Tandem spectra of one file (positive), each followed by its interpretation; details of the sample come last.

{"Title": "F1", "ParentMz": 868.5807, "Z": "1+", "peaks": [[86.0971, 17, "C5H12N+"], [125.0001, 10, "C2H6O4P+"], [184.0735, 100], [185.0770, 5], [868.5846, 8, "precursor"]]}
Interpretation: Level 4: C51H83NO8P+. RT 4.6 min.

{"Title": "F2", "ParentMz": 692.4866, "Z": "1+", "peaks": [[60.0816, 4], [86.0972, 14, "C5H12N+"], [125.0000, 6, "C2H6O4P+"], [184.0736, 100], [692.4863, 18, "precursor"]]}
Interpretation: The ion is C36H71NO9P+. Class: Glycerophospholipids. RT 3.2 min.

{"Title": "F3", "ParentMz": 622.4456, "Z": "1+", "peaks": [[59.0613, 16], [60.0817, 5, "C3H10N+"], [86.0971, 19, "C5H12N+"], [88.1127, 3], [102.1284, 5, "C6H16N+"], [104.1073, 7, "C5H14NO+"], [125.0004, 9, "C2H6O4P+"], [184.0737, 100], [564.4379, 2], [622.4485, 10, "precursor"]]}
Interpretation: phosphatidylcholine; PC 24:0; C32H64NO8P; [M+H]+. RT 3.6 min.

{"Title": "F4", "ParentMz": 489.3141, "Z": "1+", "peaks": [[57.0708, 24, "C4H9+"], [265.0624, 80, "C13H14O4P+"], [266.0651, 7], [321.1252, 69, "C17H22O4P+"], [327.2534, 10], [377.1877, 100, "C21H30O4P+"], [378.1916, 14], [433.2503, 50, "C25H38O4P+ (loss of C4H8)"], [434.2550, 8], [489.3131, 30, "precursor"]]}
Interpretation: Ion C29H46O4P+, likely [M+H]+ of C29H45O4P; structure open. Class: Organic phosphoric acids and derivatives. RT 4.0 min.
Ranked candidates for C29H45O4P [M+H]+: bis(2,4-ditert-butylphenyl) methyl phosphate, COP(=O)(Oc1ccc(C(C)(C)C)cc1C(C)(C)C)Oc1ccc(C(C)(C)C)cc1C(C)(C)C: 30%; Cc1cc(C(C)(C)C)c(OP(=O)(O)Oc2ccc(C(C)(C)C)cc2C(C)(C)C)c(C(C)(C)C)c1 (in silico): 8%; other: 62%

{"Title": "F5", "ParentMz": 621.3110, "Z": "1+", "peaks": [[57.0708, 34, "C4H9+"], [59.0612, 27], [184.0738, 21], [223.0520, 100], [271.2062, 19, "C19H27O+"], [279.1151, 37], [453.1218, 30, "C21H27O7P2+"], [509.1853, 47, "C25H35O7P2+"], [565.2484, 36, "C29H43O7P2+ (loss of C4H8)"], [621.3110, 58, "precursor"]]}
Interpretation: Ion C33H51O7P2+, likely [M+H]+ of C33H50O7P2; structure open. RT 3.7 min.
Ranked candidates for C33H50O7P2 [M+H]+: CC(C)(C)c1ccc(OP2OCC3(CO2)COP(=O)(Oc2ccc(C(C)(C)C)cc2C(C)(C)C)OC3)c(C(C)(C)C)c1: 30%; CC(C)(C)c1ccc(OP2(=O)OCC3(CO2)COP(=O)(c2ccc(C(C)(C)C)cc2C(C)(C)C)OC3)c(C(C)(C)C)c1 (in silico): 3%; other: 67%

{"Title": "F6", "ParentMz": 358.3674, "Z": "1+", "peaks": [[57.0706, 3, "C4H9+"], [59.0612, 1], [70.0660, 6], [71.0862, 3, "C5H11+"], [88.0763, 12], [102.0917, 4], [106.0867, 8], [317.0559, 4], [340.3578, 5, "C22H46NO+ (loss of H2O)"], [358.3682, 100, "precursor"]]}
Interpretation: The ion is C22H48NO2+. RT 2.1 min.

{"Title": "F7", "ParentMz": 536.3700, "Z": "1+", "peaks": [[59.0612, 32], [60.0816, 7, "C3H10N+"], [74.0972, 15, "C4H12N+"], [86.0970, 27, "C5H12N+"], [95.0861, 6, "C7H11+"], [104.1075, 81, "C5H14NO+"], [125.0002, 13, "C2H6O4P+"], [184.0735, 100], [518.3646, 6, "C27H53NO6P+ (loss of H2O)"], [536.3713, 54, "precursor"]]}
Interpretation: Fragments are those of a lysophosphatidylcholine. Mass fits LPC 19:1, C27H54NO7P, as [M+H]+. Double-bond position and branching are not determined. RT 1.9 min.

{"Title": "F8", "ParentMz": 590.4556, "Z": "1+", "peaks": [[59.0613, 7], [60.0817, 7, "C3H10N+"], [86.0971, 18, "C5H12N+"], [104.1076, 100, "C5H14NO+"], [105.1109, 3], [125.0002, 11, "C2H6O4P+"], [184.0736, 20], [590.4552, 36, "precursor"]]}
Interpretation: The ion is C32H65NO6P+. Class: Glycerophospholipids. RT 3.8 min.

{"Title": "F9", "ParentMz": 321.3151, "Z": "1+", "peaks": [[67.0551, 17, "C5H7+"], [69.0707, 43, "C5H9+"], [81.0706, 34, "C6H9+"], [83.0863, 38, "C6H11+"], [95.0862, 32, "C7H11+"], [97.1019, 28, "C7H13+"], [109.1017, 23, "C8H13+"], [111.1174, 15, "C8H15+"], [303.3049, 17, "C22H39+ (loss of H2O)"], [321.3155, 100, "precursor"]]}
Interpretation: The ion is C22H41O+. Class: Fatty Acyls. Possibly formed in the source. RT 4.3 min.

{"Title": "F10", "ParentMz": 263.2375, "Z": "1+", "peaks": [[67.0551, 41, "C5H7+"], [81.0706, 74, "C6H9+"], [93.0706, 25, "C7H9+"], [95.0861, 64, "C7H11+"], [109.1018, 44, "C8H13+"], [121.1014, 23, "C9H13+"], [123.1174, 22, "C9H15+"], [133.1015, 26, "C10H13+"], [245.2263, 72, "C18H29+ (loss of H2O)"], [263.2371, 100, "precursor"]]}
Interpretation: The ion is C18H31O+. Class: Fatty Acyls. RT 2.4 min.

{"Title": "F11", "ParentMz": 698.3434, "Z": "1+", "peaks": [[59.0613, 20, "C2H7N2+"], [86.0971, 16, "C5H12N+"], [125.0003, 9], [184.0736, 100], [185.0772, 20], [309.2788, 5], [310.2836, 6], [653.2829, 8], [665.4593, 22], [666.4619, 9]]}
Interpretation: Best formula C38H44FN7O5 as [M+H]+; not identified further. RT 2.5 min.

{"Title": "F12", "ParentMz": 480.3090, "Z": "1+", "peaks": [[67.0551, 6, "C5H7+"], [69.0707, 14, "C5H9+"], [81.0706, 9, "C6H9+"], [83.0862, 12, "C6H11+"], [95.0861, 10, "C7H11+"], [97.1018, 8, "C7H13+"], [121.1016, 6, "C9H13+"], [135.1171, 5, "C10H15+"], [339.2896, 100, "C21H39O3+"], [340.2931, 15]]}
Interpretation: Level 3: LPE 18:1 | C23H46NO7P | [M+H]+. RT 1.6 min.

{"Title": "F13", "ParentMz": 347.2576, "Z": "1+", "peaks": [[67.0550, 81, "C5H7+"], [71.0499, 40, "C4H7O+"], [79.0550, 55, "C6H7+"], [81.0706, 100, "C6H9+"], [93.0705, 83, "C7H9+"], [95.0861, 71, "C7H11+"], [97.0654, 46, "C6H9O+"], [135.0807, 50, "C9H11O+"], [315.2321, 42], [347.2589, 83, "precursor"]]}
Interpretation: Level 3: related to FA 18:4, with +C4H6O (+70.0419 Da). Formula C22H34O3, [M+H]+. Treat the relationship as a lead only. RT 1.8 min.

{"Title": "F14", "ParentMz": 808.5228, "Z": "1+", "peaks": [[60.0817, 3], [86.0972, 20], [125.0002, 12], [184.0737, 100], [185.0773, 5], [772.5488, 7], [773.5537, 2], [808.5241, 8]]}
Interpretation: Not annotated. RT 4.2 min.

{"Title": "F15", "ParentMz": 824.5229, "Z": "1+", "peaks": [[60.0817, 4], [86.0972, 19, "C5H12N+"], [104.1076, 2], [125.0002, 11, "C2H6O4P+"], [184.0737, 100], [185.0774, 7], [824.5144, 8]]}
Interpretation: Lipid: PC 40:11 (C48H74NO8P, [M+H]+). Only the total of carbons and double bonds is known. RT 3.3 min.

{"Title": "F16", "ParentMz": 854.5621, "Z": "1+", "peaks": [[60.0816, 4], [86.0971, 18, "C5H12N+"], [125.0002, 10, "C2H6O4P+"], [184.0735, 100], [185.0771, 6], [804.5521, 3], [854.5650, 7, "precursor"]]}
Interpretation: Lipid PC 42:10 (C50H80NO8P, [M+H]+); chains and positions are not fixed. RT 3.7 min.

{"Title": "F17", "ParentMz": 414.3581, "Z": "1+", "peaks": [[71.0500, 6, "C4H7O+"], [81.0707, 4], [85.0292, 20, "C4H5O2+"], [95.0863, 8, "C7H11+"], [99.0447, 100, "C5H7O2+"], [100.0482, 4], [119.0859, 17, "C9H11+"], [121.1018, 4], [277.2167, 4], [414.3583, 41, "precursor"]]}
Interpretation: The ion is C24H48NO4+. RT 1.7 min.

{"Title": "F18", "ParentMz": 359.3157, "Z": "1+", "peaks": [[57.0708, 64, "C4H9+"], [71.0864, 78, "C5H11+"], [81.0706, 38, "C6H9+"], [83.0862, 26, "C6H11+"], [85.1019, 47, "C6H13+"], [95.0862, 69, "C7H11+"], [97.1018, 30, "C7H13+"], [109.1017, 34, "C8H13+"], [267.2683, 30, "C18H35O+ (loss of C3H8O3)"], [341.3054, 100, "C21H41O3+ (loss of H2O)"]]}
Interpretation: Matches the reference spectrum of MG 18:0: C21H42O4, ion [M+H]+. Class: monoacylglycerol. RT 3.5 min.

{"Title": "F19", "ParentMz": 820.5479, "Z": "1+", "peaks": [[60.0816, 4, "C3H10N+"], [86.0971, 25, "C5H12N+"], [125.0002, 10], [146.9821, 9, "C2H5NaO4P+"], [184.0736, 100], [185.0773, 4], [637.4805, 14], [761.4753, 5, "C41H71NaO9P+ (loss of C3H9N)"], [802.5978, 7], [820.5473, 15, "precursor"]]}
Interpretation: The ion is C44H80NNaO9P+. Class: Glycerophospholipids. This ion alone may not settle the call. RT 3.6 min.

{"Title": "F20", "ParentMz": 285.2209, "Z": "1+", "peaks": [[67.0551, 24, "C5H7+"], [95.0863, 27, "C7H11+"], [117.0704, 26, "C9H9+"], [129.0704, 30, "C10H9+"], [131.0859, 60, "C10H11+"], [141.0702, 36, "C11H9+"], [183.1173, 64, "C14H15+"], [197.1331, 27, "C15H17+ (loss of C5H12O)"], [267.2111, 100, "C20H27+ (loss of H2O)"], [285.2216, 96, "precursor"]]}
Interpretation: The ion is C20H29O+. RT 1.7 min.

{"Title": "F21", "ParentMz": 417.3365, "Z": "1+", "peaks": [[57.0708, 17, "C4H9+"], [71.0863, 14, "C5H11+"], [91.9363, 9], [119.0859, 10, "C9H11+"], [137.0600, 20, "C8H9O2+"], [153.0548, 100, "C8H9O3+"], [167.0708, 10, "C9H11O3+"], [184.0736, 23], [193.0854, 20], [417.3339, 41, "precursor"]]}
Interpretation: The ion is C27H45O3+. RT 4.9 min.

{"Title": "F22", "ParentMz": 263.2373, "Z": "1+", "peaks": [[67.0551, 40, "C5H7+"], [81.0705, 62, "C6H9+"], [93.0706, 21, "C7H9+"], [95.0862, 50, "C7H11+"], [109.1017, 32, "C8H13+"], [121.1016, 24, "C9H13+"], [123.1169, 27, "C9H15+"], [147.1172, 20, "C11H15+"], [245.2272, 44, "C18H29+ (loss of H2O)"], [263.2370, 100, "precursor"]]}
Interpretation: The ion is C18H31O+. Class: Fatty Acyls. RT 3.4 min.

{"Title": "F23", "ParentMz": 284.2951, "Z": "1+", "peaks": [[57.0707, 6, "C4H9+"], [59.0612, 1], [60.0452, 18, "C2H6NO+"], [74.0607, 1, "C3H8NO+"], [85.1019, 2, "C6H13+"], [284.2952, 100, "precursor"]]}
Interpretation: Ion C18H38NO+, likely [M+H]+ of C18H37NO; structure open. RT 3.4 min.
Ranked candidates for C18H37NO [M+H]+: N-hexadecylacetamide, CCCCCCCCCCCCCCCCNC(C)=O: 46%; other: 54%

{"Title": "F24", "ParentMz": 338.3413, "Z": "1+", "peaks": [[57.0708, 17, "C4H9+"], [69.0707, 50, "C5H9+"], [71.0863, 21, "C5H11+"], [81.0706, 27, "C6H9+"], [83.0862, 48, "C6H11+"], [95.0862, 24, "C7H11+"], [97.1018, 40, "C7H13+"], [109.1017, 16, "C8H13+"], [321.3155, 24, "C22H41O+ (loss of NH3)"], [338.3419, 100, "precursor"]]}
Interpretation: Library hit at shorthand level: FA 22:1 amide | C22H43NO | [M+H]+. The chain is known only by its carbons and double bonds. Class: fatty acid amide. RT 4.2 min.

{"Title": "F25", "ParentMz": 567.4581, "Z": "1+", "peaks": [[59.0613, 100, "C2H7N2+"], [86.0972, 4], [104.1075, 11, "C5H14NO+"], [184.0736, 16], [510.3566, 6], [567.4578, 3, "precursor"]]}
Interpretation: The ion is C29H63N2O8+. This ion alone may not settle the call. RT 1.8 min.

{"Title": "F26", "ParentMz": 319.3002, "Z": "1+", "peaks": [[67.0550, 42, "C5H7+"], [69.0705, 9, "C5H9+"], [79.0550, 7, "C6H7+"], [81.0706, 70, "C6H9+"], [83.0863, 8, "C6H11+"], [95.0862, 75, "C7H11+"], [97.1015, 8, "C7H13+"], [109.1018, 37, "C8H13+"], [123.1171, 30, "C9H15+"], [319.2996, 100, "precursor"]]}
Interpretation: The ion is C22H39O+. Class: Fatty Acyls. RT 3.1 min.

{"Title": "F27", "ParentMz": 368.3530, "Z": "1+", "peaks": [[55.0550, 10, "C4H7+"], [69.0706, 26, "C5H9+"], [81.0704, 12, "C6H9+"], [83.0862, 24, "C6H11+"], [95.0863, 13, "C7H11+"], [97.1018, 16, "C7H13+"], [109.1017, 13, "C8H13+"], [324.0005, 14], [336.3265, 39, "C22H42NO+ (loss of CH4O)"], [368.3529, 100, "precursor"]]}
Interpretation: Ion C23H46NO2+, likely [M+H]+ of C23H45NO2; structure open. RT 3.1 min.

{"Title": "F28", "ParentMz": 812.5790, "Z": "1+", "peaks": [[60.0816, 4], [86.0971, 17, "C5H12N+"], [125.0001, 10, "C2H6O4P+"], [184.0735, 100], [185.0774, 3], [780.5536, 10, "C44H79NO8P+ (loss of CH4O)"], [781.5575, 3]]}
Interpretation: Ion formula probably C45H83NO9P+. RT 4.9 min.

{"Title": "F29", "ParentMz": 854.5623, "Z": "1+", "peaks": [[60.0816, 3], [86.0971, 18, "C5H12N+"], [125.0001, 10, "C2H6O4P+"], [184.0735, 100], [185.0771, 4], [854.5688, 11, "precursor"]]}
Interpretation: Lipid PC 42:10 (C50H80NO8P, [M+H]+); chains and positions are not fixed. RT 4.4 min.

{"Title": "F30", "ParentMz": 471.2731, "Z": "1+", "peaks": [[57.0708, 22, "C4H9+"], [59.0613, 30], [88.1128, 15], [105.0341, 32, "C7H5O+"], [109.1013, 4, "C8H13+"], [127.1123, 14, "C8H15O+"], [305.1753, 25], [327.2529, 6], [349.2366, 11], [471.2734, 100, "precursor"]]}
Interpretation: Ion C26H40NaO6+, likely [M+Na]+ of C26H40O6; structure open. Class: Benzene and substituted derivatives. RT 2.9 min.
Ranked candidates for C26H40O6 [M+Na]+: 2,3-di(octanoyloxy)propyl benzoate, CCCCCCCC(=O)OCC(COC(=O)c1ccccc1)OC(=O)CCCCCCC: 44%; CCCCCCCC(=O)OCC(COC(=O)CCCCCCC)OC(=O)c1ccccc1 (in silico): 5%; 2,3-bis(2-ethylhexanoyloxy)propyl benzoate, CCCCC(CC)C(=O)OCC(COC(=O)c1ccccc1)OC(=O)C(CC)CCCC: 3%; other: 48%

{"Title": "F31", "ParentMz": 858.6321, "Z": "1+", "peaks": [[60.0816, 3], [86.0971, 18, "C5H12N+"], [125.0001, 9, "C2H6O4P+"], [184.0735, 100], [185.0771, 8], [781.5555, 4], [782.5678, 11, "C48H79O6P+•"], [783.5712, 3]]}
Interpretation: Formula only (level 4): ion C51H89NO7P+; adduct uncertain. RT 4.4 min.

{"Title": "F32", "ParentMz": 704.3257, "Z": "1+", "peaks": [[147.1168, 17, "C11H15+"], [184.0736, 27], [198.9925, 71], [239.0472, 11], [331.0864, 48], [387.1492, 31], [575.1741, 26, "C30H25F2N4O6+"], [631.2365, 24, "C34H33F2N4O6+ (loss of C4H11N)"], [687.2985, 100, "C38H41F2N4O6+ (loss of NH3)"], [688.3012, 24]]}
Interpretation: Precursor ion composition C38H44F2N5O6+; no structure assigned. RT 2.8 min.

{"Title": "F33", "ParentMz": 445.3682, "Z": "1+", "peaks": [[57.0708, 30, "C4H9+"], [69.0707, 66, "C5H9+"], [71.0863, 29, "C5H11+"], [81.0706, 52, "C6H9+"], [83.0863, 50, "C6H11+"], [95.0862, 40, "C7H11+"], [97.1018, 33, "C7H13+"], [139.0756, 100, "C8H11O2+"], [307.3003, 29, "C21H39O+"], [445.3687, 46, "precursor"]]}
Interpretation: The ion is C29H49O3+. RT 4.7 min.

{"Title": "F34", "ParentMz": 832.6172, "Z": "1+", "peaks": [[60.0816, 3], [86.0971, 15, "C5H12N+"], [125.0001, 7, "C2H6O4P+"], [184.0734, 100], [185.0770, 4], [756.5538, 21, "C46H77O6P+•"], [757.5573, 6]]}
Interpretation: Level 4: C49H87NO7P+. RT 4.1 min.

{"Title": "F35", "ParentMz": 640.4183, "Z": "1+", "peaks": [[60.0817, 3], [86.0971, 15, "C5H12N+"], [125.0002, 9, "C2H6O4P+"], [184.0736, 100], [185.0766, 3], [608.3927, 21, "C30H59NO9P+ (loss of CH4O)"], [609.3946, 5]]}
Interpretation: Ion C31H63NO10P+, likely [M+H]+ of C31H62NO10P; structure open. Class: Glycerophospholipids. RT 1.9 min.
Ranked candidates for C31H62NO10P [M+H]+: CCCCCCCCCCCCCCCC(=O)OCC(COP(=O)([O-])OCC[N+](C)(C)C)OC(=O)CCCC(OC)OC: 20%; COC(=O)CCCCCCCCCCCCCCCOCC(COP(=O)([O-])OCC[N+](C)(C)C)OCCCCC(=O)OC: 4%; other: 76%

{"Title": "F36", "ParentMz": 546.3521, "Z": "1+", "peaks": [[57.0708, 3], [71.0864, 3], [86.0971, 21, "C5H12N+"], [104.1075, 100, "C5H14NO+"], [105.1109, 3], [146.9819, 24, "C2H5NaO4P+"], [341.3054, 10, "C21H41O3+"], [487.2801, 46, "C23H45NaO7P+ (loss of C3H9N)"], [488.2836, 8], [546.3528, 52, "precursor"]]}
Interpretation: The ion is C26H54NNaO7P+. Class: Glycerophospholipids. RT 2.1 min.

{"Title": "F37", "ParentMz": 424.3628, "Z": "1+", "peaks": [[57.0708, 16, "C4H9+"], [71.0864, 14, "C5H11+"], [74.0973, 18], [85.1017, 12, "C6H13+"], [88.1128, 41], [89.0604, 100], [133.0863, 41], [177.1125, 8], [239.1491, 63, "C10H23O6+"], [407.3376, 39, "C22H47O6+ (loss of NH3)"]]}
Interpretation: The ion is C22H50NO6+. Class: Organooxygen compounds. RT 1.7 min.

{"Title": "F38", "ParentMz": 532.3743, "Z": "1+", "peaks": [[59.0613, 33], [86.0972, 29, "C5H12N+"], [104.1076, 100, "C5H14NO+"], [146.9820, 12, "C2H5NaO4P+"], [216.0636, 7], [328.2770, 36], [473.3011, 84, "C23H47NaO6P+ (loss of C3H9N)"], [474.3034, 13], [500.2915, 11], [532.3749, 77, "precursor"]]}
Interpretation: Ion C26H56NNaO6P+, likely [M+Na]+ of C26H56NO6P; structure open. Class: Glycerophospholipids. RT 2.6 min.

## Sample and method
Sample origin: Homo sapiens
Extract: chloroform/methanol (2:1)
Material: plasma
Title: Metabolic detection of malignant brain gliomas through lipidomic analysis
Tags: Malignant brain gliomas, Lipidomics
